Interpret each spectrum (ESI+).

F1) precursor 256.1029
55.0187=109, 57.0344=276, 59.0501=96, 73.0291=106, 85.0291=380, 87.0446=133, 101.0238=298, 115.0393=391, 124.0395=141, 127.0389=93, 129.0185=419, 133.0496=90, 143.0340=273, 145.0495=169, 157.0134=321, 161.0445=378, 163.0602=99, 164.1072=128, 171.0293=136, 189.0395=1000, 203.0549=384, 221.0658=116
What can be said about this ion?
C8H18NO8+; most likely C8H14O8 as [M+NH4]+. No structure assigned. Collision energy 27.5.

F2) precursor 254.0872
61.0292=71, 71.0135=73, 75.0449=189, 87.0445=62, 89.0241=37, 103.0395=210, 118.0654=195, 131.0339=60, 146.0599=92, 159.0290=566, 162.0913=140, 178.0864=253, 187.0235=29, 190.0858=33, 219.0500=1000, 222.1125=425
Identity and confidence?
C8H16NO8+; most likely C8H12O8 as [M+NH4]+. No structure assigned. Collision energy 27.5.
Structure candidates for C8H12O8 [M+NH4]+, most likely first: COC(=O)C(O)C(O)(C(=O)OC)C(=O)OC (in silico) 13%; COC(=O)C(O)C(O)(CC(=O)O)C(=O)OC 9%; something else 78%

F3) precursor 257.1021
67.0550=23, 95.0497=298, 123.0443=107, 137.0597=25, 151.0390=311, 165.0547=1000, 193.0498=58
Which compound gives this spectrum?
Ion formula C12H17O6+; adduct and structure open. Class: Prenol lipids. Collision energy 27.5.

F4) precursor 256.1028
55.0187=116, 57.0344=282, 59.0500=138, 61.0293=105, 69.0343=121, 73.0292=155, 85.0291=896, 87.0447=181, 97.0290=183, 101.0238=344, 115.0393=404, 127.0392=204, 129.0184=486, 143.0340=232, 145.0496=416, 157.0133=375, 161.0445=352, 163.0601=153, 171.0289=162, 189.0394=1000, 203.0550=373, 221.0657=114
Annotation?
C8H18NO8+; most likely C8H14O8 as [M+NH4]+. No structure assigned. Collision energy 27.5.

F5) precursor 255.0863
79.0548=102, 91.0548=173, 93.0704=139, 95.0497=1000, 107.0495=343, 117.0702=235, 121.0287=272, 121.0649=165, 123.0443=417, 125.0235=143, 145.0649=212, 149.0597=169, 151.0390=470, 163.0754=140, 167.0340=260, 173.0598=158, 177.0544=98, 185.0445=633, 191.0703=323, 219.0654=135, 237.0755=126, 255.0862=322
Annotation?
C12H15O6+; most likely C12H14O6 as [M+H]+. No structure assigned. Collision energy 27.5.

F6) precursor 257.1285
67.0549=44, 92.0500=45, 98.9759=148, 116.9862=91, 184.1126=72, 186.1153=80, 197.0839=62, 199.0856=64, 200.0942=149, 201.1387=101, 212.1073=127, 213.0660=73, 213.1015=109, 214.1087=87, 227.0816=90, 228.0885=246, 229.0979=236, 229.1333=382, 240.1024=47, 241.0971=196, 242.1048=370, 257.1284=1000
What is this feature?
Ion formula C15H17N2O2+; adduct and structure open. Collision energy 27.5.

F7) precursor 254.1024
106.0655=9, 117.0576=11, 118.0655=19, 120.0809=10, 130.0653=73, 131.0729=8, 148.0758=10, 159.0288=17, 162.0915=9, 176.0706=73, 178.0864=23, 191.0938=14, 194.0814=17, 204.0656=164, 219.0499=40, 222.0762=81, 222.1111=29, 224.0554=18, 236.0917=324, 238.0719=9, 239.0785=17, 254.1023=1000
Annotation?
C12H16NO5+; most likely C12H15NO5 as [M+H]+. No structure assigned. Collision energy 27.5.

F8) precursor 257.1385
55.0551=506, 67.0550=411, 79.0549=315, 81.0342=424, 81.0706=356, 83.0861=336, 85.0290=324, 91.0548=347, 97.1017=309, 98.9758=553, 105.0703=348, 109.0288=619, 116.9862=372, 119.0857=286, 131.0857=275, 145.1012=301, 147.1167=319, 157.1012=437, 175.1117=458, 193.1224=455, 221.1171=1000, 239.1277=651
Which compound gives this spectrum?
C13H21O5+; most likely C13H20O5 as [M+H]+. No structure assigned. Collision energy 27.5.

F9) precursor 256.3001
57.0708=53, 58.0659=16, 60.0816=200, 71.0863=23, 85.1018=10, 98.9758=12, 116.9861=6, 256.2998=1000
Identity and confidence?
Trimethyltetradecylammonium, CCCCCCCCCCCCCC[N+](C)(C)C or a close isomer (C17H38N, [M]+). Class: Organonitrogen compounds. Collision energy 27.5.
Structure candidates for C17H38N [M]+, most likely first: Trimethyltetradecylammonium, CCCCCCCCCCCCCC[N+](C)(C)C 94%; something else 6%

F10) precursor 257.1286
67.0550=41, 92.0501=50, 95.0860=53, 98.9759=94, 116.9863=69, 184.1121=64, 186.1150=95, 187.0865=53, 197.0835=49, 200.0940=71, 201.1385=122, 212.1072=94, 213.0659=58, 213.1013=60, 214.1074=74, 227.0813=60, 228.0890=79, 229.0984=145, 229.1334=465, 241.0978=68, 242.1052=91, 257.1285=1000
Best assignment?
Ion formula C15H17N2O2+; adduct and structure open. Collision energy 27.5.

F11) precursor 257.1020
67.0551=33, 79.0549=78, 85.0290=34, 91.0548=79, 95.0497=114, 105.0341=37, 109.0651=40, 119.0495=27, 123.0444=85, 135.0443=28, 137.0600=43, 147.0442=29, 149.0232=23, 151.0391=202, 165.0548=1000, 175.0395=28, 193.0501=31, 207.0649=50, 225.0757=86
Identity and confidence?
C12H17O6+; most likely C12H16O6 as [M+H]+. No structure assigned. Class: Prenol lipids. Collision energy 27.5.
Structure candidates for C12H16O6 [M+H]+, most likely first: C=CC1C(O)OC=C(C(=O)OC)C1CC(=O)OC (in silico) 4%; COC=C1C(=O)OC(OC)C2C(C)OC(=O)CC12 4%; COC(=O)CC1C(C(=O)OC)=COC(C)C1C=O 4%; something else 88%

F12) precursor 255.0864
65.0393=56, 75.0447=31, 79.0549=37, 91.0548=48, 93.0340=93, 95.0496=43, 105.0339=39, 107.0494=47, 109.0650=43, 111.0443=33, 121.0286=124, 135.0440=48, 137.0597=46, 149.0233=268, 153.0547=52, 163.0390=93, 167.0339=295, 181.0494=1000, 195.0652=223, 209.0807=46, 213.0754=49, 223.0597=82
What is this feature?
C12H15O6+; most likely C12H14O6 as [M+H]+. No structure assigned. Collision energy 27.5.
